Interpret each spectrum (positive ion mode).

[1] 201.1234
m/z 84.0796 = 5 = C5H10N+ / 86.0954 = 53 = C5H12N+ / 87.0560 = 4 = C3H7N2O+ / 110.0701 = 3 / 114.0914 = 6 = C6H12NO+ loss of C3H5NO2 / 128.1068 = 9 = C7H14NO+ loss of C2H3NO2 / 129.1004 = 3 = C6H13N2O+ loss of C3H4O2 / 138.0887 = 3 / 140.1023 = 3 / 141.1028 = 5 = C7H13N2O+ loss of C2H4O2 / 153.1026 = 8 = C8H13N2O+ loss of CH4O2 / 154.1074 = 3 / 156.1023 = 7 = C8H14NO2+ loss of CH3NO / 173.1266 = 38 = C8H17N2O2+ loss of CO / 174.1289 = 3 / 182.0565 = 2 / 183.1133 = 4 = C9H15N2O2+ loss of H2O / 201.1229 = 100 = precursor.
Annotation?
C9H17N2O3+; most likely C9H16N2O3 as [M+H]+. No structure assigned. Likely class: Carboxylic acids and derivatives. RT 0.6 min.
Structure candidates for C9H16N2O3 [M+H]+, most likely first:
CC(C)CC1N=C(O)C(CO)N=C1O: 0.30
Cyclo-(Ile-Ser), CCC(C)C1NC(=O)C(CO)NC1=O: 0.26
not listed: 0.44

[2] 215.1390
m/z 84.0793 = 12 = C5H10N+ / 85.0396 = 8 = C3H5N2O+ / 86.0953 = 34 = C5H12N+ / 113.0705 = 4 = C5H9N2O+ / 113.1057 = 7 = C6H13N2+ / 114.0921 = 5 = C6H12NO+ / 120.0742 = 6 / 126.1280 = 5 = C8H16N+ loss of C2H3NO3 / 141.0647 = 5 = C6H9N2O2+ loss of C4H10O / 141.1022 = 37 = C7H13N2O+ loss of C3H6O2 / 141.1389 = 23 = C8H17N2+ loss of C2H2O3 / 143.1177 = 6 = C7H15N2O+ loss of C3H4O2 / 169.1346 = 100 = C9H17N2O+ loss of CH2O2 / 170.1343 = 14 / 171.1130 = 8 = C8H15N2O2+ loss of C2H4O / 187.1430 = 19 = C9H19N2O2+ loss of CO / 197.1274 = 61 = C10H17N2O2+ loss of H2O / 215.1400 = 60 = precursor.
What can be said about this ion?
The ion is C10H19N2O3+. RT 0.7 min.

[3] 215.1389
m/z 84.0810 = 15 = C5H10N+ / 85.0385 = 16 = C3H5N2O+ / 86.0961 = 63 = C5H12N+ / 110.0708 = 16 / 113.0703 = 9 = C5H9N2O+ / 114.0895 = 11 = C6H12NO+ / 124.0985 = 10 / 126.1201 = 9 / 141.0651 = 16 = C6H9N2O2+ loss of C4H10O / 141.1011 = 42 = C7H13N2O+ loss of C3H6O2 / 141.1379 = 17 = C8H17N2+ loss of C2H2O3 / 142.1217 = 14 = C8H16NO+ loss of C2H3NO2 / 142.1412 = 8 / 169.1343 = 93 = C9H17N2O+ loss of CH2O2 / 187.1474 = 19 / 197.1294 = 86 = C10H17N2O2+ loss of H2O / 198.1338 = 9 / 215.1400 = 100 = precursor.
Annotation?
The ion is C10H19N2O3+. RT 0.8 min.

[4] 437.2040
m/z 110.0714 = 3 / 119.0502 = 3 / 136.0751 = 33 = C8H10NO+ / 137.0785 = 4 / 156.0784 = 2 / 203.1028 = 100 = C8H15N2O4+ / 204.1069 = 7 / 207.1125 = 19 = C11H15N2O2+ / 235.1085 = 5 = C12H15N2O3+.
Annotation?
C20H29N4O7+; most likely C20H28N4O7 as [M+H]+. No structure assigned. Likely class: Polypeptides. RT 0.6 min.
Structure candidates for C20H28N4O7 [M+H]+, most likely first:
CC(N)C(=O)NC(Cc1ccc(O)cc1)C(=O)N1CCCC1C(=O)NC(CO)C(=O)O (in silico): 0.21
not listed: 0.79

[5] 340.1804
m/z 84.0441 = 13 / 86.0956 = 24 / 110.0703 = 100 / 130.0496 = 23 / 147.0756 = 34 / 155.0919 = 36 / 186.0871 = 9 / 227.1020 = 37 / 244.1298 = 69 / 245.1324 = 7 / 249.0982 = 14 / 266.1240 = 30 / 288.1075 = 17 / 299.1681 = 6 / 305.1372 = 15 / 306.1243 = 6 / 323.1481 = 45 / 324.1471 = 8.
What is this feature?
No confident match or formula. RT 0.8 min.

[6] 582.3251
m/z 84.0427 = 4 / 84.0797 = 15 = C5H10N+ / 101.1062 = 1 / 129.0655 = 7 = C5H9N2O2+ / 129.1016 = 54 = C6H13N2O+ / 130.1033 = 4 / 195.0773 = 2 / 195.1120 = 2 / 215.1386 = 20 = C10H19N2O3+ / 216.1426 = 2 / 240.0974 = 2 / 240.1349 = 9 = C11H18N3O3+ / 254.1498 = 2 / 343.2341 = 2 / 351.1636 = 2 / 368.1938 = 5 = C16H26N5O5+ / 369.1940 = 2 / 582.3252 = 100 = precursor.
Which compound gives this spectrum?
C26H44N7O8+; most likely C26H43N7O8 as [M+H]+. No structure assigned. Likely class: Polypeptides. RT 0.7 min.

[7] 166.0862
m/z 84.0795 = 3 / 95.0592 = 13 / 103.0546 = 7 = C8H7+ loss of CH5NO2 / 120.0799 = 100 = C8H10N+ loss of CH2O2 / 121.0826 = 7 / 130.0639 = 4 / 131.0477 = 4 = C9H7O+ loss of H2O + NH3 / 132.0820 = 2 / 139.0863 = 2 / 166.0841 = 11 = precursor.
What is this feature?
Neutral formula C9H11NO2 ([M+H]+); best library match Phenylalanine, SMILES NC(Cc1ccccc1)C(=O)O. RT 0.6 min.

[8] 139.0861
m/z 80.0478 = 1 / 93.0441 = 1 / 94.0634 = 1 / 96.0658 = 1 / 108.0667 = 4 / 109.0756 = 20 = C6H9N2+ loss of CH2O / 110.0831 = 2 / 111.0606 = 1 / 121.0755 = 38 = C7H9N2+ loss of H2O / 122.0582 = 1 / 122.0763 = 2 / 139.0861 = 100 = precursor.
Identity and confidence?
C7H11N2O+; most likely C7H10N2O as [M+H]+. No structure assigned. RT 0.7 min.
Structure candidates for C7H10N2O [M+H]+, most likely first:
2-(3-methylpyrazin-2-yl)ethanol, Cc1nccnc1CCO: 0.23
2-(6-methylpyrazin-2-yl)ethanol, Cc1cncc(CCO)n1: 0.21
2-(5-methylpyrazin-2-yl)ethanol, Cc1cnc(CCO)cn1: 0.05
3-(2-methyl-1H-imidazol-5-yl)prop-2-en-1-ol, Cc1ncc(C=CCO)[nH]1: 0.03
not listed: 0.48

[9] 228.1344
m/z 84.0795 = 2 / 85.0386 = 8 = C3H5N2O+ / 86.0961 = 13 = C5H12N+ / 96.0799 = 2 / 113.1053 = 11 / 141.1017 = 44 = C7H13N2O+ loss of C3H5NO2 / 142.1061 = 4 / 169.0969 = 25 = C8H13N2O2+ loss of C2H5NO / 211.1074 = 100 = C10H15N2O3+ loss of NH3 / 212.1108 = 9 / 228.1353 = 5 = precursor.
Best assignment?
C10H18N3O3+; most likely C10H17N3O3 as [M+H]+. No structure assigned. RT 0.6 min.
Structure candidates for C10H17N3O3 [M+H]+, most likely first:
Cordycedipeptide A, CCC(C)C1NC(=O)C(CC(N)=O)NC1=O: 0.39
CC(C)CC1NC(=O)C(CC(N)=O)NC1=O: 0.20
not listed: 0.41

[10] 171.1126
m/z 98.0973 = 19 = C6H12N+ loss of C2H3NO2 / 99.0978 = 3 / 100.0554 = 3 / 100.0749 = 9 = C5H10NO+ loss of C3H5NO / 114.0913 = 3 = C6H12NO+ loss of C2H3NO / 120.0771 = 3 / 120.9852 = 3 / 125.9831 = 3 / 126.0916 = 14 = C7H12NO+ loss of CH3NO / 127.0946 = 4 / 128.0582 = 5 / 135.0691 = 2 / 142.0676 = 3 / 143.1174 = 23 = C7H15N2O+ loss of CO / 147.0905 = 3 / 149.9980 = 3 / 161.0085 = 3 / 171.1117 = 100 = precursor.
Identity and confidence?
C8H15N2O2+; most likely C8H14N2O2 as [M+H]+. No structure assigned. RT 0.8 min.
Structure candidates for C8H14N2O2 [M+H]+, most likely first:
2-methyl-5-propan-2-yl-2,5-dihydropyrazine-3,6-diol, CC1N=C(O)C(C(C)C)N=C1O: 0.36
3-(2-methylpropyl)piperazine-2,5-dione, CC(C)CC1NC(=O)CNC1=O: 0.04
not listed: 0.60

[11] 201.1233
m/z 86.0959 = 65 = C5H12N+ / 87.0550 = 5 = C3H7N2O+ / 114.0914 = 6 = C6H12NO+ loss of C3H5NO2 / 120.0808 = 5 = C8H10N+ loss of CH7NO3 / 126.0899 = 3 = C7H12NO+ loss of C2H5NO2 / 128.0807 = 2 / 128.1068 = 6 = C7H14NO+ loss of C2H3NO2 / 138.0891 = 6 / 141.1029 = 4 = C7H13N2O+ loss of C2H4O2 / 153.1028 = 5 = C8H13N2O+ loss of CH4O2 / 154.1063 = 3 / 155.1200 = 8 / 156.1013 = 5 = C8H14NO2+ loss of CH3NO / 158.9591 = 2 / 173.1271 = 47 = C8H17N2O2+ loss of CO / 174.1283 = 5 / 183.1084 = 12 / 201.1228 = 100 = precursor.
Identity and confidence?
C9H17N2O3+; most likely C9H16N2O3 as [M+H]+. No structure assigned. RT 0.7 min.
Structure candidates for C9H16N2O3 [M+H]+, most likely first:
CC(C)CC1N=C(O)C(CO)N=C1O: 0.30
Cyclo-(Ile-Ser), CCC(C)C1NC(=O)C(CO)NC1=O: 0.26
not listed: 0.44

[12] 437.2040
m/z 136.0750 = 35 = C8H10NO+ / 137.0781 = 3 / 156.0764 = 2 / 203.1026 = 100 = C8H15N2O4+ / 204.1044 = 9 / 207.1128 = 17 = C11H15N2O2+ / 235.1080 = 5 = C12H15N2O3+.
What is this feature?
C20H29N4O7+; most likely C20H28N4O7 as [M+H]+. No structure assigned. RT 0.6 min.
Structure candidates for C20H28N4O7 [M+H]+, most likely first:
CC(N)C(=O)NC(Cc1ccc(O)cc1)C(=O)N1CCCC1C(=O)NC(CO)C(=O)O (in silico): 0.21
not listed: 0.79

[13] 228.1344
m/z 84.0803 = 3 / 85.0382 = 11 = C3H5N2O+ / 86.0962 = 17 = C5H12N+ / 96.0795 = 6 = C6H10N+ / 110.0707 = 3 / 113.0343 = 6 = C4H5N2O2+ / 113.1066 = 24 = C6H13N2+ / 124.0758 = 2 / 141.1019 = 54 = C7H13N2O+ loss of C3H5NO2 / 142.1041 = 3 / 169.0966 = 21 = C8H13N2O2+ loss of C2H5NO / 181.0984 = 2 / 211.1073 = 100 = C10H15N2O3+ loss of NH3 / 212.1121 = 8 / 213.1107 = 2 / 228.1337 = 5 = precursor.
Best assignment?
C10H18N3O3+; most likely C10H17N3O3 as [M+H]+. No structure assigned. RT 0.7 min.
Structure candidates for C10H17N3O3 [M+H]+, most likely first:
Cordycedipeptide A, CCC(C)C1NC(=O)C(CC(N)=O)NC1=O: 0.39
CC(C)CC1NC(=O)C(CC(N)=O)NC1=O: 0.20
not listed: 0.41

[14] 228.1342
m/z 84.0805 = 2 / 85.0392 = 15 = C3H5N2O+ / 86.0953 = 14 = C5H12N+ / 96.0799 = 2 / 113.0335 = 5 = C4H5N2O2+ / 113.1073 = 17 = C6H13N2+ / 116.0688 = 3 / 141.1015 = 48 = C7H13N2O+ loss of C3H5NO2 / 142.1041 = 3 / 169.0977 = 20 = C8H13N2O2+ loss of C2H5NO / 211.1078 = 100 = C10H15N2O3+ loss of NH3 / 212.1112 = 10 / 228.1341 = 5 = precursor.
Which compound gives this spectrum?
C10H18N3O3+; most likely C10H17N3O3 as [M+H]+. No structure assigned. RT 0.7 min.
Structure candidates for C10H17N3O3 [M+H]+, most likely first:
Cordycedipeptide A, CCC(C)C1NC(=O)C(CC(N)=O)NC1=O: 0.39
CC(C)CC1NC(=O)C(CC(N)=O)NC1=O: 0.20
not listed: 0.41

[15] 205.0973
m/z 103.0513 = 5 / 115.0546 = 6 = C9H7+ loss of C2H6N2O2 / 117.0577 = 7 / 118.0641 = 33 = C8H8N+ loss of C3H5NO2 / 120.0803 = 21 / 129.1023 = 5 / 130.0661 = 9 = C9H8N+ loss of C2H5NO2 / 132.0806 = 10 = C9H10N+ loss of C2H3NO2 / 142.0627 = 5 / 143.0724 = 13 / 144.0803 = 19 = C10H10N+ loss of CH3NO2 / 146.0596 = 43 = C9H8NO+ loss of C2H5NO / 147.0629 = 4 / 147.1120 = 9 / 159.0877 = 8 / 170.0589 = 4 = C11H8NO+ loss of H2O + NH3 / 188.0701 = 100 = C11H10NO2+ loss of NH3 / 189.0732 = 12.
What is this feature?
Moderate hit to Tryptophan, NC(Cc1c[nH]c2ccccc12)C(=O)O; C11H12N2O2 as [M+H]+. The formula is firmer than the structure. RT 0.9 min.

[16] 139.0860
m/z 94.0666 = 1 / 96.0683 = 2 / 108.0675 = 3 / 109.0752 = 14 = C6H9N2+ loss of CH2O / 110.0804 = 1 / 111.0559 = 1 / 121.0753 = 38 = C7H9N2+ loss of H2O / 122.0802 = 2 / 139.0859 = 100 = precursor.
Identity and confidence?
C7H11N2O+; most likely C7H10N2O as [M+H]+. No structure assigned. RT 0.7 min.
Structure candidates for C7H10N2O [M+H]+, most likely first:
2-(3-methylpyrazin-2-yl)ethanol, Cc1nccnc1CCO: 0.24
2-(6-methylpyrazin-2-yl)ethanol, Cc1cncc(CCO)n1: 0.21
2-(5-methylpyrazin-2-yl)ethanol, Cc1cnc(CCO)cn1: 0.05
3-(2-methyl-1H-imidazol-5-yl)prop-2-en-1-ol, Cc1ncc(C=CCO)[nH]1: 0.03
not listed: 0.47

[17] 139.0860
m/z 85.0388 = 1 / 93.0449 = 2 / 94.0519 = 1 / 96.0687 = 2 / 108.0673 = 6 / 109.0753 = 23 = C6H9N2+ loss of CH2O / 110.0848 = 1 / 113.1067 = 2 / 121.0754 = 40 = C7H9N2+ loss of H2O / 122.0788 = 4 / 139.0862 = 100 = precursor.
Identity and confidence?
C7H11N2O+; most likely C7H10N2O as [M+H]+. No structure assigned. RT 0.7 min.
Structure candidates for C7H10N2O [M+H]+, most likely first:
2-(3-methylpyrazin-2-yl)ethanol, Cc1nccnc1CCO: 0.23
2-(6-methylpyrazin-2-yl)ethanol, Cc1cncc(CCO)n1: 0.21
2-(5-methylpyrazin-2-yl)ethanol, Cc1cnc(CCO)cn1: 0.05
3-(2-methyl-1H-imidazol-5-yl)prop-2-en-1-ol, Cc1ncc(C=CCO)[nH]1: 0.03
not listed: 0.48

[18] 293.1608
m/z 83.0594 = 19 = C4H7N2+ / 86.0947 = 15 = C5H12N+ / 95.0600 = 15 = C5H7N2+ / 110.0694 = 7 = C5H8N3+ / 122.0705 = 9 = C6H8N3+ / 124.0866 = 13 = C6H10N3+ / 134.0701 = 11 = C7H8N3+ / 136.0854 = 16 = C7H10N3+ / 137.1062 = 16 = C8H13N2+ / 139.1224 = 20 = C8H15N2+ / 219.1599 = 96 = C12H19N4+ loss of C2H2O3 / 220.1644 = 12 / 221.1761 = 34 = C12H21N4+ loss of C2O3 / 247.1547 = 74 = C13H19N4O+ loss of CH2O2 / 248.1600 = 11 / 265.1649 = 18 = C13H21N4O2+ loss of CO / 275.1519 = 15 = C14H19N4O2+ loss of H2O / 293.1605 = 100 = precursor.
Identity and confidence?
The ion is C14H21N4O3+. RT 0.9 min.
Structure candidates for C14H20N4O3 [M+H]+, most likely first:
CC(C)CC1NC=CN(C(Cc2cnc[nH]2)C(=O)O)C1=O (in silico): 0.10
not listed: 0.90

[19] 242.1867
m/z 84.0799 = 10 = C5H10N+ / 85.0385 = 3 / 86.0956 = 7 = C5H12N+ / 112.0749 = 4 = C6H10NO+ / 113.0335 = 2 / 113.1063 = 6 = C6H13N2+ / 129.1021 = 3 / 141.1015 = 15 = C7H13N2O+ / 152.1434 = 4 = C10H18N+ loss of C2H6N2O2 / 169.0977 = 2 / 170.1042 = 2 / 197.1654 = 10 = C11H21N2O+ loss of CH3NO / 225.1599 = 81 = C12H21N2O2+ loss of NH3 / 226.1628 = 8 / 242.1865 = 100 = precursor.
Which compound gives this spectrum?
C12H24N3O2+; most likely C12H23N3O2 as [M+H]+. No structure assigned. RT 0.6 min.
Structure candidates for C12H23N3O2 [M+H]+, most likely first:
3-(4-aminobutyl)-6-(2-methylpropyl)piperazine-2,5-dione, CC(C)CC1NC(=O)C(CCCCN)NC1=O: 0.40
3-(4-aminobutyl)-6-[(2S)-butan-2-yl]piperazine-2,5-dione, CCC(C)C1NC(=O)C(CCCCN)NC1=O (in silico): 0.10
not listed: 0.50

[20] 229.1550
m/z 83.0581 = 3 / 84.0794 = 12 = C5H10N+ / 86.0953 = 29 = C5H12N+ / 101.1079 = 3 = C5H13N2+ / 110.0661 = 4 / 120.0781 = 6 / 125.0703 = 2 = C6H9N2O+ / 129.1008 = 20 = C6H13N2O+ / 132.1010 = 4 = C6H14NO2+ loss of C5H7NO / 136.0758 = 4 = C8H10NO+ loss of C3H11NO2 / 139.0876 = 2 = C7H11N2O+ loss of C4H10O2 / 141.0993 = 4 / 147.1119 = 9 = C6H15N2O2+ loss of C5H6O / 167.0842 = 3 / 181.0951 = 4 = C9H13N2O2+ loss of C2H8O / 183.1512 = 9 / 211.1440 = 7 = C11H19N2O2+ loss of H2O / 229.1546 = 100 = precursor.
Identity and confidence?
C11H21N2O3+; most likely C11H20N2O3 as [M+H]+. No structure assigned. RT 0.6 min.
Structure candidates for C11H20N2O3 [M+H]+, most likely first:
CCC=CC(=O)NC(CCCCN)C(=O)O (in silico): 0.06
6-amino-2-(cyclobutanecarbonylamino)hexanoic acid, NCCCCC(NC(=O)C1CCC1)C(=O)O (in silico): 0.04
not listed: 0.90

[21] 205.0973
m/z 84.0792 = 14 / 86.0967 = 8 / 103.0535 = 6 / 117.0582 = 8 / 118.0640 = 26 = C8H8N+ loss of C3H5NO2 / 120.0804 = 78 / 121.0808 = 6 / 129.1015 = 9 / 130.0660 = 6 = C9H8N+ loss of C2H5NO2 / 130.0871 = 12 / 132.0801 = 6 = C9H10N+ loss of C2H3NO2 / 143.0702 = 11 / 144.0813 = 10 = C10H10N+ loss of CH3NO2 / 146.0588 = 39 = C9H8NO+ loss of C2H5NO / 147.1119 = 10 / 159.0910 = 11 = C10H11N2+ loss of CH2O2 / 188.0706 = 100 = C11H10NO2+ loss of NH3 / 189.0720 = 9.
Annotation?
[M+H]+ of C11H12N2O2. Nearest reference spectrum Tryptophan, NC(Cc1c[nH]c2ccccc12)C(=O)O; the fit is partial, so an isomer is as likely. The spectrum does not separate it from O=C(O)CNCc1c[nH]c2ccccc12. RT 0.8 min.

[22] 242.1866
m/z 84.0797 = 11 = C5H10N+ / 85.0389 = 5 = C3H5N2O+ / 86.0951 = 8 = C5H12N+ / 112.0746 = 6 = C6H10NO+ / 113.0331 = 2 / 113.1061 = 8 = C6H13N2+ / 129.1018 = 4 = C6H13N2O+ / 141.1018 = 18 = C7H13N2O+ / 152.1435 = 8 = C10H18N+ loss of C2H6N2O2 / 169.0970 = 2 / 170.1046 = 2 / 181.0965 = 3 / 197.1654 = 12 = C11H21N2O+ loss of CH3NO / 225.1600 = 81 = C12H21N2O2+ loss of NH3 / 226.1638 = 9 / 242.1866 = 100 = precursor.
What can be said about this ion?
C12H24N3O2+; most likely C12H23N3O2 as [M+H]+. No structure assigned. RT 0.5 min.
Structure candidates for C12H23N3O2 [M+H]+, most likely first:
3-(4-aminobutyl)-6-(2-methylpropyl)piperazine-2,5-dione, CC(C)CC1NC(=O)C(CCCCN)NC1=O: 0.40
3-(4-aminobutyl)-6-[(2S)-butan-2-yl]piperazine-2,5-dione, CCC(C)C1NC(=O)C(CCCCN)NC1=O (in silico): 0.10
not listed: 0.50

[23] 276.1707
m/z 84.0796 = 18 = C5H10N+ / 86.0966 = 3 / 91.0533 = 26 = C7H7+ / 112.0752 = 9 = C6H10NO+ / 113.0352 = 6 = C4H5N2O2+ / 116.0690 = 6 = C5H10NO2+ / 119.0472 = 5 / 120.0797 = 30 = C8H10N+ / 129.1014 = 6 = C6H13N2O+ / 130.0653 = 6 = C9H8N+ / 136.0738 = 13 = C8H10NO+ / 147.0900 = 5 = C9H11N2+ / 175.0863 = 24 = C10H11N2O+ / 186.1268 = 12 = C13H16N+ loss of C2H6N2O2 / 231.1490 = 8 = C14H19N2O+ loss of CH3NO / 259.1443 = 100 = C15H19N2O2+ loss of NH3 / 260.1465 = 12 / 276.1713 = 93 = precursor.
Identity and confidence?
The ion is C15H22N3O2+. Likely class: Carboxylic acids and derivatives. RT 0.6 min.
Structure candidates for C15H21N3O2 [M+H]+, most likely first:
3-(4-aminobutyl)-6-benzylpiperazine-2,5-dione, NCCCCC1NC(=O)C(Cc2ccccc2)NC1=O: 0.41
not listed: 0.59

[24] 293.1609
m/z 83.0594 = 11 = C4H7N2+ / 86.0954 = 12 = C5H12N+ / 95.0605 = 7 = C5H7N2+ / 110.0702 = 4 = C5H8N3+ / 124.0856 = 7 = C6H10N3+ / 134.0702 = 8 = C7H8N3+ / 136.0863 = 11 = C7H10N3+ / 137.1070 = 9 = C8H13N2+ / 139.1221 = 19 = C8H15N2+ / 204.1499 = 4 = C12H18N3+ loss of C2H3NO3 / 219.1606 = 85 = C12H19N4+ loss of C2H2O3 / 220.1648 = 6 / 221.1751 = 25 = C12H21N4+ loss of C2O3 / 247.1557 = 59 = C13H19N4O+ loss of CH2O2 / 248.1582 = 7 / 265.1678 = 15 = C13H21N4O2+ loss of CO / 275.1492 = 14 = C14H19N4O2+ loss of H2O / 293.1609 = 100 = precursor.
Identity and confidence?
The ion is C14H21N4O3+. Likely class: Carboxylic acids and derivatives. RT 0.9 min.
Structure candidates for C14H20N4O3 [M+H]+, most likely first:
CC(C)CC1NC=CN(C(Cc2cnc[nH]2)C(=O)O)C1=O (in silico): 0.10
not listed: 0.90

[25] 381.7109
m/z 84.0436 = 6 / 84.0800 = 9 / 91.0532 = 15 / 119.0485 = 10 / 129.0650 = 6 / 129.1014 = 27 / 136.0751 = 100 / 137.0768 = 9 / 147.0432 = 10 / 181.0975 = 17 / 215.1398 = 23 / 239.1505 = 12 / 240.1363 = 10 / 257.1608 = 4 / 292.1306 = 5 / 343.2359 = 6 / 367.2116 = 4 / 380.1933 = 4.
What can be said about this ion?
Unknown. RT 0.6 min.

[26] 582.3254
m/z 84.0437 = 4 = C4H6NO+ / 84.0794 = 12 = C5H10N+ / 129.0659 = 5 = C5H9N2O2+ / 129.1016 = 48 = C6H13N2O+ / 130.1054 = 3 / 167.0811 = 1 / 195.0767 = 1 / 212.1030 = 1 / 215.1389 = 15 = C10H19N2O3+ / 239.1480 = 2 / 240.1336 = 8 = C11H18N3O3+ / 343.2325 = 2 / 351.1671 = 2 = C16H23N4O5+ / 368.1953 = 5 = C16H26N5O5+ / 369.1969 = 1 / 465.2463 = 2 / 564.3157 = 1 / 582.3256 = 100 = precursor.
Best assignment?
C26H44N7O8+; most likely C26H43N7O8 as [M+H]+. No structure assigned. RT 0.7 min.

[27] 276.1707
m/z 84.0799 = 13 = C5H10N+ / 91.0529 = 15 = C7H7+ / 112.0742 = 6 = C6H10NO+ / 113.0325 = 3 / 116.0698 = 7 = C5H10NO2+ / 120.0797 = 22 = C8H10N+ / 129.1009 = 8 = C6H13N2O+ / 130.0636 = 3 / 136.0743 = 9 = C8H10NO+ / 175.0863 = 15 = C10H11N2O+ / 186.1275 = 6 = C13H16N+ loss of C2H6N2O2 / 203.0821 = 3 / 214.1224 = 2 / 231.1488 = 11 = C14H19N2O+ loss of CH3NO / 259.1445 = 100 = C15H19N2O2+ loss of NH3 / 260.1456 = 15 / 276.1710 = 100 = precursor.
Identity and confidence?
The ion is C15H22N3O2+. Likely class: Carboxylic acids and derivatives. RT 0.6 min.
Structure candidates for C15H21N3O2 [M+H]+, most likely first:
3-(4-aminobutyl)-6-benzylpiperazine-2,5-dione, NCCCCC1NC(=O)C(Cc2ccccc2)NC1=O: 0.41
not listed: 0.59

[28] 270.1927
m/z 84.0801 = 4 = C5H10N+ / 86.0960 = 3 = C5H12N+ / 98.0586 = 11 / 110.0705 = 1 / 113.1048 = 2 / 115.0871 = 2 = C5H11N2O+ / 120.0796 = 2 = C8H10N+ / 129.1010 = 2 / 138.1283 = 6 = C9H16N+ / 141.1024 = 4 = C7H13N2O+ / 165.1390 = 2 = C10H17N2+ / 166.1226 = 5 = C10H16NO+ / 183.1494 = 20 = C10H19N2O+ loss of C2H5N3O / 184.1498 = 2 / 211.1436 = 41 = C11H19N2O2+ loss of CH5N3 / 212.1478 = 4 / 253.1660 = 5 = C12H21N4O2+ loss of NH3 / 270.1928 = 100 = precursor.
Which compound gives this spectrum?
C12H24N5O2+; most likely C12H23N5O2 as [M+H]+. No structure assigned. RT 0.7 min.
Structure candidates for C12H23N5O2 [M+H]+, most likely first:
cyclo(L-Leu-Arg), CC(C)CC1NC(=O)C(CCCNC(=N)N)NC1=O: 0.44
CCC(C)C1NC(=O)C(CCCNC(=N)N)NC1=O (in silico): 0.07
not listed: 0.49

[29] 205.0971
m/z 84.0795 = 15 / 115.0525 = 6 = C9H7+ loss of C2H6N2O2 / 118.0656 = 27 = C8H8N+ loss of C3H5NO2 / 120.0800 = 72 / 121.0850 = 6 / 129.1003 = 6 / 130.0654 = 6 = C9H8N+ loss of C2H5NO2 / 130.0839 = 15 / 132.0826 = 8 / 142.0654 = 11 = C10H8N+ loss of CH5NO2 / 143.0706 = 10 / 144.0799 = 17 = C10H10N+ loss of CH3NO2 / 146.0583 = 56 = C9H8NO+ loss of C2H5NO / 147.1123 = 19 / 159.0900 = 8 = C10H11N2+ loss of CH2O2 / 170.0602 = 10 = C11H8NO+ loss of H2O + NH3 / 188.0703 = 100 = C11H10NO2+ loss of NH3 / 189.0748 = 6.
Annotation?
Tentative: Tryptophan (C11H12N2O2, [M+H]+), NC(Cc1c[nH]c2ccccc12)C(=O)O, or a close isomer. The spectrum does not separate it from O=C(O)CNCc1c[nH]c2ccccc12. RT 0.8 min.

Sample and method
Source: Escherichia coli
Instrument: maXis 4G
Preparation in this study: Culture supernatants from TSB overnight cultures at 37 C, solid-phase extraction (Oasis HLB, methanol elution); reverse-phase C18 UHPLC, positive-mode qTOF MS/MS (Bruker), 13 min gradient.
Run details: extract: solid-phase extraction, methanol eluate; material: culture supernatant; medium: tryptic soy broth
Study: AMG Bloom Attack
